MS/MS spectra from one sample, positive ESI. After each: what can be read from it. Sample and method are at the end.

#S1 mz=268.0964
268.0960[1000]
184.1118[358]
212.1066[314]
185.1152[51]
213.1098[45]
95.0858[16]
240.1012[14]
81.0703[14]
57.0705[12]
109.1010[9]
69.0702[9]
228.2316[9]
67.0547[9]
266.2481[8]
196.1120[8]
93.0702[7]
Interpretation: The ion is C16H14NO3+. Class: Coumarins and derivatives. May be an in-source fragment. Confidence 0.99. Eluted at 3.0 min.
Assigned peaks: 268.0960: C16H14NO3+ precursor | 240.1012: C15H14NO2+ loss of CO | 212.1066: C14H14NO+ loss of C2O2 | 184.1118: C13H14N+ loss of C3O3

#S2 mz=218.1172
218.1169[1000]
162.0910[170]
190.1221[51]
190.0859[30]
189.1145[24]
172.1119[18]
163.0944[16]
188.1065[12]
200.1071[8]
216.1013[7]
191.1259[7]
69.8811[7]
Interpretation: Likely formula C13H15NO2 ([M+H]+, ion C13H16NO2+). Confidence 0.99. Eluted at 2.9 min.
Assigned peaks: 218.1169: C13H16NO2+ precursor | 200.1071: C13H14NO+ loss of H2O | 190.1221: C12H16NO+ loss of CO | 190.0859: C11H12NO2+ loss of C2H4 | 189.1145: C12H15NO+• | 188.1065: C12H14NO+ loss of CH2O | 172.1119: C12H14N+ loss of CH2O2 | 162.0910: C10H12NO+ loss of C3H4O
Candidates for C13H15NO2 [M+H]+, with the chance of each: O=Cc1cc2c3c(c1O)CCCN3CCC2: 0.36 | O=CC1CCN2CCCc3c(O)ccc1c32: 0.04 | other: 0.60

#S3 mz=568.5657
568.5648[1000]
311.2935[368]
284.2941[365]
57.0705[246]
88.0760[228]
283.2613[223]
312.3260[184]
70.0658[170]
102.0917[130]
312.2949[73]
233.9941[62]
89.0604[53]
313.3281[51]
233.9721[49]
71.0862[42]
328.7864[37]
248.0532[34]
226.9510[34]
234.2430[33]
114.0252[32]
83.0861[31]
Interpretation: The ion is C36H74NO3+. Confidence 0.99. Eluted at 3.3 min.
Assigned peaks: 568.5648: C36H74NO3+ precursor | 312.3260: C20H42NO+ | 311.2935: C20H39O2+ | 284.2941: C18H38NO+ | 83.0861: C6H11+ | 71.0862: C5H11+ | 57.0705: C4H9+

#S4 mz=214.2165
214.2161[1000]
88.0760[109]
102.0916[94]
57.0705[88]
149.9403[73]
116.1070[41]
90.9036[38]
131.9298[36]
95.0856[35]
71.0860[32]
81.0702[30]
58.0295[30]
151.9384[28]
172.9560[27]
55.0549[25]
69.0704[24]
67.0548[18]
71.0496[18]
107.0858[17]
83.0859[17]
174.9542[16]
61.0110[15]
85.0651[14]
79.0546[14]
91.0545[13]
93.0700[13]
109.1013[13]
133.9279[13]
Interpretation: The ion is C13H28NO+. Confidence 1.00. Eluted at 3.0 min.
Assigned peaks: 214.2161: C13H28NO+ precursor | 116.1070: C6H14NO+ loss of C7H14 | 109.1013: C8H13+ loss of C5H15NO | 107.0858: C8H11+ loss of C5H17NO | 102.0916: C5H12NO+ loss of C8H16 | 95.0856: C7H11+ loss of C6H17NO | 93.0700: C7H9+ loss of C6H19NO | 88.0760: C4H10NO+ loss of C9H18 | 85.0651: C5H9O+ loss of C8H19N | 83.0859: C6H11+ loss of C7H17NO | 81.0702: C6H9+ loss of C7H19NO | 79.0546: C6H7+ loss of C7H21NO | 71.0860: C5H11+ loss of C8H17NO | 71.0496: C4H7O+ loss of C9H21N | 69.0704: C5H9+ loss of C8H19NO | 67.0548: C5H7+ loss of C8H21NO | 58.0295: C2H4NO+ loss of C11H24 | 57.0705: C4H9+ loss of C9H19NO | 55.0549: C4H7+ loss of C9H21NO

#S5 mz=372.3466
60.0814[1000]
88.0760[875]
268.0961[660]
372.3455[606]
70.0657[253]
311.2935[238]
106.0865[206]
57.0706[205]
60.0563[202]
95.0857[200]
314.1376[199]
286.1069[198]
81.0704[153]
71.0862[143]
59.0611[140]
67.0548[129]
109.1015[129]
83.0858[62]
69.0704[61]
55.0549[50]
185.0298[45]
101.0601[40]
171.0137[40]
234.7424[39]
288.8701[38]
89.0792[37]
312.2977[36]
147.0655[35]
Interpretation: The ion is C22H46NO3+. Confidence 0.99. Eluted at 3.0 min.
Assigned peaks: 372.3455: C22H46NO3+ precursor | 311.2935: C20H39O2+ loss of C2H7NO | 109.1015: C8H13+ | 101.0601: C5H9O2+ | 95.0857: C7H11+ | 83.0858: C6H11+ | 81.0704: C6H9+ | 71.0862: C5H11+ | 69.0704: C5H9+ | 67.0548: C5H7+ | 57.0706: C4H9+ | 55.0549: C4H7+

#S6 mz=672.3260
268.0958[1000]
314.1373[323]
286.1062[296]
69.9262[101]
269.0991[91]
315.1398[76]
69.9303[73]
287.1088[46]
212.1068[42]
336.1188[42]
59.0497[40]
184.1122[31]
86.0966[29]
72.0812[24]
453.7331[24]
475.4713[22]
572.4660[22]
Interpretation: No confident match or formula. Eluted at 2.9 min.

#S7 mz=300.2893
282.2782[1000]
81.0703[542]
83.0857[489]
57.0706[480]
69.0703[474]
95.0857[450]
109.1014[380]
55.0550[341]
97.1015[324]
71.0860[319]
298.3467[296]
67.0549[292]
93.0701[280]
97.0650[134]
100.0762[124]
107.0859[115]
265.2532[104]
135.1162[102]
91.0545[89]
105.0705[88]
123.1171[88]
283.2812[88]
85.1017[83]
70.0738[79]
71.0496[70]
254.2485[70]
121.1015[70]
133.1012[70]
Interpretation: The ion is C18H38NO2+. Class: Fatty Acyls. Confidence 1.00. Eluted at 3.0 min.
Assigned peaks: 282.2782: C18H36NO+ loss of H2O | 265.2532: C18H33O+ loss of H2O + NH3 | 254.2485: C16H32NO+ loss of C2H6O | 135.1162: C10H15+ loss of C8H23NO2 | 133.1012: C10H13+ loss of C8H25NO2 | 123.1171: C9H15+ loss of C9H23NO2 | 121.1015: C9H13+ loss of C9H25NO2 | 109.1014: C8H13+ loss of C10H25NO2 | 107.0859: C8H11+ loss of C10H27NO2 | 105.0705: C8H9+ loss of C10H29NO2 | 100.0762: C5H10NO+ | 97.1015: C7H13+ | 97.0650: C6H9O+ | 95.0857: C7H11+ | 93.0701: C7H9+ | 91.0545: C7H7+ | 85.1017: C6H13+ | 83.0857: C6H11+ | 81.0703: C6H9+ | 71.0860: C5H11+ | 71.0496: C4H7O+ | 69.0703: C5H9+ | 67.0549: C5H7+ | 57.0706: C4H9+ | 55.0550: C4H7+

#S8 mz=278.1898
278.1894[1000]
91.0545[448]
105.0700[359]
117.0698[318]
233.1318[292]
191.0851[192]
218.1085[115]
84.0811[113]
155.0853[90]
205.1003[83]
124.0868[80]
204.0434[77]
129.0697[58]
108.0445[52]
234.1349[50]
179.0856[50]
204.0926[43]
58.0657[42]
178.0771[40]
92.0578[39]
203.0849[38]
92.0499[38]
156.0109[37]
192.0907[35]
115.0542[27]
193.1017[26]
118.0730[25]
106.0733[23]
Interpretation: The ion is C20H24N+. Confidence 1.00. Eluted at 2.9 min.
Assigned peaks: 278.1894: C20H24N+ precursor | 233.1318: C18H17+ loss of C2H7N | 218.1085: C17H14+• | 205.1003: C16H13+ loss of C4H11N | 193.1017: C15H13+ loss of C5H11N | 191.0851: C15H11+ loss of C5H13N | 179.0856: C14H11+ loss of C6H13N | 155.0853: C12H11+ loss of C8H13N | 129.0697: C10H9+ loss of C10H15N | 117.0698: C9H9+ loss of C11H15N | 115.0542: C9H7+ loss of C11H17N | 105.0700: C8H9+ loss of C12H15N | 92.0499: C6H6N+ loss of C14H18 | 91.0545: C7H7+ loss of C13H17N | 84.0811: C5H10N+ loss of C15H14 | 58.0657: C3H8N+

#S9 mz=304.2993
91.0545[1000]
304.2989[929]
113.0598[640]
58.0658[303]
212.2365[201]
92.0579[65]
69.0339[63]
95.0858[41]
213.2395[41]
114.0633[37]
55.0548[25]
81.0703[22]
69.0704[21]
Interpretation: [M]+ of C21H38N: Benzododecinium, CCCCCCCCCCCC[N+](C)(C)Cc1ccccc1, or an isomer much like it. Confidence 0.98. Eluted at 2.9 min.
Assigned peaks: 304.2989: C21H38N+ precursor | 212.2365: C14H30N+ loss of C7H8 | 95.0858: C7H11+ | 91.0545: C7H7+ | 58.0658: C3H8N+
Candidates for C21H38N [M]+, with the chance of each: Benzododecinium, CCCCCCCCCCCC[N+](C)(C)Cc1ccccc1: 0.98 | other: 0.02

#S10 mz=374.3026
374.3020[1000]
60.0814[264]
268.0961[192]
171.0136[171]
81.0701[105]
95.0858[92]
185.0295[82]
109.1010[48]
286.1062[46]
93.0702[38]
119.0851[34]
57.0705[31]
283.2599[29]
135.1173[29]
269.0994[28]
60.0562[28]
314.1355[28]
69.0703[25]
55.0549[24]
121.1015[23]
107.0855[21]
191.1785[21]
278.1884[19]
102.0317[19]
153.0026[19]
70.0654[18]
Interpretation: The ion is C22H41NNaO2+. This ion alone may not settle the call. Confidence 0.98. Eluted at 3.2 min.
Assigned peaks: 374.3020: C22H41NNaO2+ precursor | 191.1785: C14H23+ loss of C8H18NNaO2 | 135.1173: C10H15+ | 121.1015: C9H13+ | 119.0851: C9H11+ | 109.1010: C8H13+ | 107.0855: C8H11+ | 102.0317: C5H5NNa+ | 95.0858: C7H11+ | 93.0702: C7H9+ | 81.0701: C6H9+ | 70.0654: C4H8N+ | 69.0703: C5H9+ | 60.0814: C3H10N+ | 57.0705: C4H9+ | 55.0549: C4H7+

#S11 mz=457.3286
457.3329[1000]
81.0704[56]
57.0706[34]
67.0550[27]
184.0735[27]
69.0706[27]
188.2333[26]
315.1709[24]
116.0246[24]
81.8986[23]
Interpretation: No confident match or formula. Eluted at 3.3 min.

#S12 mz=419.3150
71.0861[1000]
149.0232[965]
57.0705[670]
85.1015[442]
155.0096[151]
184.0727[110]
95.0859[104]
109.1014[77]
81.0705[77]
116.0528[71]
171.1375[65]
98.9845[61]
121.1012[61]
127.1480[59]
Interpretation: Formula only (level 4): ion C26H43O4+; adduct uncertain. Eluted at 3.8 min.
Assigned peaks: 184.0727: C9H12O4+• | 171.1375: C10H19O2+ | 149.0232: C8H5O3+ | 127.1480: C9H19+ | 121.1012: C9H13+ | 109.1014: C8H13+ | 95.0859: C7H11+ | 85.1015: C6H13+ | 81.0705: C6H9+ | 71.0861: C5H11+ | 57.0705: C4H9+

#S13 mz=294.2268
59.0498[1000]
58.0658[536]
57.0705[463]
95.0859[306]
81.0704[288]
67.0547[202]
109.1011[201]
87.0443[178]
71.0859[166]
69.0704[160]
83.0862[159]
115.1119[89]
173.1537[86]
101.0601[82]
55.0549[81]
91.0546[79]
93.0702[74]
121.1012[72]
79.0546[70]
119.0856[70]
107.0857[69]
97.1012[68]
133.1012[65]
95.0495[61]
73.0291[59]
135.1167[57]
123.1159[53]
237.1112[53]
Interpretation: The ion is C14H32NO5+. Confidence 0.92. Eluted at 2.9 min.
Assigned peaks: 173.1537: C10H21O2+ loss of C4H11NO3 | 135.1167: C10H15+ loss of C4H17NO5 | 133.1012: C10H13+ loss of C4H19NO5 | 123.1159: C9H15+ loss of C5H17NO5 | 121.1012: C9H13+ loss of C5H19NO5 | 119.0856: C9H11+ loss of C5H21NO5 | 115.1119: C7H15O+ loss of C7H17NO4 | 109.1011: C8H13+ loss of C6H19NO5 | 107.0857: C8H11+ loss of C6H21NO5 | 101.0601: C5H9O2+ loss of C9H23NO3 | 97.1012: C7H13+ loss of C7H19NO5 | 95.0859: C7H11+ loss of C7H21NO5 | 95.0495: C6H7O+ loss of C8H25NO4 | 93.0702: C7H9+ | 91.0546: C7H7+ | 87.0443: C4H7O2+ | 83.0862: C6H11+ | 81.0704: C6H9+ | 79.0546: C6H7+ | 73.0291: C3H5O2+ | 71.0859: C5H11+ | 69.0704: C5H9+ | 67.0547: C5H7+ | 59.0498: C3H7O+ | 57.0705: C4H9+ | 55.0549: C4H7+

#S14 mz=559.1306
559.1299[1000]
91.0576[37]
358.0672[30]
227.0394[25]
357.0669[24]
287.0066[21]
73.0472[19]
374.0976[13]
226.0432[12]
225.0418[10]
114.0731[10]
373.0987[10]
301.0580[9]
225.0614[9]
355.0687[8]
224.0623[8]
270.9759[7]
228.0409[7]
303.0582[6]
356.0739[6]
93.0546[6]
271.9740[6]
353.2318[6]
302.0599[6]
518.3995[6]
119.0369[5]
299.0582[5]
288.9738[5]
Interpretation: Unassigned. Eluted at 3.5 min.

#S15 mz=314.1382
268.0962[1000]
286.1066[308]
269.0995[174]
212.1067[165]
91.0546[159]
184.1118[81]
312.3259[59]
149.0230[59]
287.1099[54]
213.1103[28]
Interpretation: The ion is C18H20NO4+. Class: Coumarins and derivatives. Confidence 1.00. Eluted at 3.6 min.
Assigned peaks: 286.1066: C16H16NO4+ loss of C2H4 | 268.0962: C16H14NO3+ loss of C2H6O | 212.1067: C14H14NO+ loss of C4H6O3 | 184.1118: C13H14N+ loss of C5H6O4 | 149.0230: C8H5O3+ loss of C10H15NO | 91.0546: C7H7+

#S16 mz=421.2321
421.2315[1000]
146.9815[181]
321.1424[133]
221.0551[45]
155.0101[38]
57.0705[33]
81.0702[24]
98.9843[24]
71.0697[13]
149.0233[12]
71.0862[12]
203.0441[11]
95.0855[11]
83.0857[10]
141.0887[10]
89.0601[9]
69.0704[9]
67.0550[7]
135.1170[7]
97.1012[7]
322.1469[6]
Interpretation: Likely formula C18H39O7P ([M+Na]+, ion C18H39NaO7P+). Confidence 0.95. Eluted at 3.1 min.
Assigned peaks: 421.2315: C18H39NaO7P+ precursor | 321.1424: C12H27NaO6P+ loss of C6H12O | 221.0551: C6H15NaO5P+ | 203.0441: C6H13NaO4P+ | 146.9815: C2H5NaO4P+ | 141.0887: C6H14NaO2+ | 95.0855: C7H11+ | 89.0601: C4H9O2+ | 83.0857: C6H11+ | 81.0702: C6H9+ | 71.0862: C5H11+ | 69.0704: C5H9+ | 57.0705: C4H9+
Candidates for C18H39O7P [M+Na]+, with the chance of each: Tri(butoxyethyl)phosphate, CCCCOCCOP(=O)(OCCOCCCC)OCCOCCCC: 0.16 | other: 0.84

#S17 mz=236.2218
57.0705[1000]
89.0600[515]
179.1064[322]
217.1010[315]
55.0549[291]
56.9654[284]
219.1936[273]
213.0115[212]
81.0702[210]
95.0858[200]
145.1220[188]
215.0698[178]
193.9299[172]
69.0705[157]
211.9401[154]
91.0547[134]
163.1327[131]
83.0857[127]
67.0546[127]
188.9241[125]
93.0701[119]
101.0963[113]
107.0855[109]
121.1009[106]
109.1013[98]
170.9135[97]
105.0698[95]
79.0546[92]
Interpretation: Likely formula C12H26O3 ([M+NH4]+, ion C12H30NO3+). Confidence 0.96. Eluted at 3.0 min.
Assigned peaks: 163.1327: C8H19O3+ loss of C4H11N | 121.1009: C9H13+ loss of C3H17NO3 | 109.1013: C8H13+ loss of C4H17NO3 | 107.0855: C8H11+ loss of C4H19NO3 | 101.0963: C6H13O+ loss of C6H17NO2 | 95.0858: C7H11+ loss of C5H19NO3 | 93.0701: C7H9+ loss of C5H21NO3 | 83.0857: C6H11+ loss of C6H19NO3 | 81.0702: C6H9+ loss of C6H21NO3 | 79.0546: C6H7+ loss of C6H23NO3 | 69.0705: C5H9+ loss of C7H21NO3 | 67.0546: C5H7+ loss of C7H23NO3 | 57.0705: C4H9+ loss of C8H21NO3 | 55.0549: C4H7+ loss of C8H23NO3
Candidates for C12H26O3 [M+NH4]+, with the chance of each: 1-[2-(2-butoxyethoxy)ethoxy]butane, CCCCOCCOCCOCCCC: 0.39 | other: 0.61

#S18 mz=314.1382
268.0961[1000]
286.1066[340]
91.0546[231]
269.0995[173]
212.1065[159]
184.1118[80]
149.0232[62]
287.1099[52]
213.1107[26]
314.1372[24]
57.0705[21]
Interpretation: [M+H]+ of C18H19NO4: Coumarin 314, CCOC(=O)c1cc2cc3c4c(c2oc1=O)CCCN4CCC3, or an isomer much like it. Confidence 0.95. Eluted at 3.3 min.
Assigned peaks: 314.1372: C18H20NO4+ precursor | 286.1066: C16H16NO4+ loss of C2H4 | 268.0961: C16H14NO3+ loss of C2H6O | 212.1065: C14H14NO+ loss of C4H6O3 | 184.1118: C13H14N+ loss of C5H6O4 | 149.0232: C8H5O3+ loss of C10H15NO | 91.0546: C7H7+
Candidates for C18H19NO4 [M+H]+, with the chance of each: Coumarin 314, CCOC(=O)c1cc2cc3c4c(c2oc1=O)CCCN4CCC3: 0.40 | other: 0.60

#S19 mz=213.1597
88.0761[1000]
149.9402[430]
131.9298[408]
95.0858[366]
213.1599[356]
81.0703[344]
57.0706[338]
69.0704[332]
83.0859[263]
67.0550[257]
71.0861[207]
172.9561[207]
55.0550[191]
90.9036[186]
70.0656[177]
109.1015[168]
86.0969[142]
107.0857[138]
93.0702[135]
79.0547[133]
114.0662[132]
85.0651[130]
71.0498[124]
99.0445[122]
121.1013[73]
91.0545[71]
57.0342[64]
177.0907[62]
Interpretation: Likely formula C11H20N2O2 ([M+H]+, ion C11H21N2O2+). Confidence 0.90. Eluted at 3.3 min.
Assigned peaks: 213.1599: C11H21N2O2+ precursor | 121.1013: C9H13+ loss of C2H8N2O2 | 109.1015: C8H13+ loss of C3H8N2O2 | 107.0857: C8H11+ loss of C3H10N2O2 | 99.0445: C5H7O2+ loss of C6H14N2 | 95.0858: C7H11+ loss of C4H10N2O2 | 93.0702: C7H9+ loss of C4H12N2O2 | 91.0545: C7H7+ loss of C4H14N2O2 | 88.0761: C4H10NO+ loss of C7H11NO | 86.0969: C5H12N+ loss of C6H9NO2 | 85.0651: C5H9O+ loss of C6H12N2O | 83.0859: C6H11+ loss of C5H10N2O2 | 81.0703: C6H9+ loss of C5H12N2O2 | 79.0547: C6H7+ loss of C5H14N2O2 | 71.0861: C5H11+ loss of C6H10N2O2 | 71.0498: C4H7O+ loss of C7H14N2O | 70.0656: C4H8N+ loss of C7H13NO2 | 69.0704: C5H9+ loss of C6H12N2O2 | 67.0550: C5H7+ loss of C6H14N2O2 | 57.0706: C4H9+ loss of C7H12N2O2 | 57.0342: C3H5O+ loss of C8H16N2O | 55.0550: C4H7+ loss of C7H14N2O2
Candidates for C11H20N2O2 [M+H]+, with the chance of each: N-cyclohexylmorpholine-4-carboxamide, O=C(NC1CCCCC1)N1CCOCC1: 0.28 | other: 0.72

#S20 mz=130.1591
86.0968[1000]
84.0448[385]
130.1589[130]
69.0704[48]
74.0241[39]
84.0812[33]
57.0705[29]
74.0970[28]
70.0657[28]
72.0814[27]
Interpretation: The ion is C8H20N+. Class: Organonitrogen compounds. Confidence 0.98. Eluted at 3.8 min.
Assigned peaks: 130.1589: C8H20N+ precursor | 86.0968: C5H12N+ loss of C3H8 | 69.0704: C5H9+ loss of C3H11N

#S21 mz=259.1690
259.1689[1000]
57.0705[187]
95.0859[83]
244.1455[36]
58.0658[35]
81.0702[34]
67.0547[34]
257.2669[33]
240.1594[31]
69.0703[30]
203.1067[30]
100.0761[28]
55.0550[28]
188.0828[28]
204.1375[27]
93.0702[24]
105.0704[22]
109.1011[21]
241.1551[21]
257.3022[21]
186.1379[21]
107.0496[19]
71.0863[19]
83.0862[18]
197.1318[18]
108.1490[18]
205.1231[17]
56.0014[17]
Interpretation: The ion is C17H23O2+. Confidence 0.99. Eluted at 3.0 min.
Assigned peaks: 259.1689: C17H23O2+ precursor | 244.1455: C16H20O2+• | 205.1231: C13H17O2+ loss of C4H6 | 203.1067: C13H15O2+ loss of C4H8 | 197.1318: C15H17+ loss of C2H6O2 | 188.0828: C12H12O2+• | 109.1011: C8H13+ loss of C9H10O2 | 107.0496: C7H7O+ loss of C10H16O | 105.0704: C8H9+ loss of C9H14O2 | 95.0859: C7H11+ loss of C10H12O2 | 93.0702: C7H9+ loss of C10H14O2 | 83.0862: C6H11+ loss of C11H12O2 | 81.0702: C6H9+ loss of C11H14O2 | 71.0863: C5H11+ loss of C12H12O2 | 69.0703: C5H9+ loss of C12H14O2 | 67.0547: C5H7+ loss of C12H16O2 | 57.0705: C4H9+ | 55.0550: C4H7+

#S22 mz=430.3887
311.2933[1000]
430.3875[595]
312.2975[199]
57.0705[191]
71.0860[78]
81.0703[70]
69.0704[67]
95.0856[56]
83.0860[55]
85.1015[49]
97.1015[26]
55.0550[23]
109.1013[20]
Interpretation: The ion is C25H52NO4+. Confidence 0.93. Eluted at 3.1 min.
Assigned peaks: 430.3875: C25H52NO4+ precursor | 311.2933: C20H39O2+ loss of C5H13NO2 | 95.0856: C7H11+ | 85.1015: C6H13+ | 83.0860: C6H11+ | 81.0703: C6H9+ | 71.0860: C5H11+ | 69.0704: C5H9+ | 57.0705: C4H9+
Candidates for C25H52NO4 [M]+, with the chance of each: bis(2-hydroxyethyl)-methyl-(2-octadecanoyloxyethyl)azanium, CCCCCCCCCCCCCCCCCC(=O)OCC[N+](C)(CCO)CCO: 0.36 | other: 0.64

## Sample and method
Instrument: Q Exactive Plus
Run type: pooled QC
Method: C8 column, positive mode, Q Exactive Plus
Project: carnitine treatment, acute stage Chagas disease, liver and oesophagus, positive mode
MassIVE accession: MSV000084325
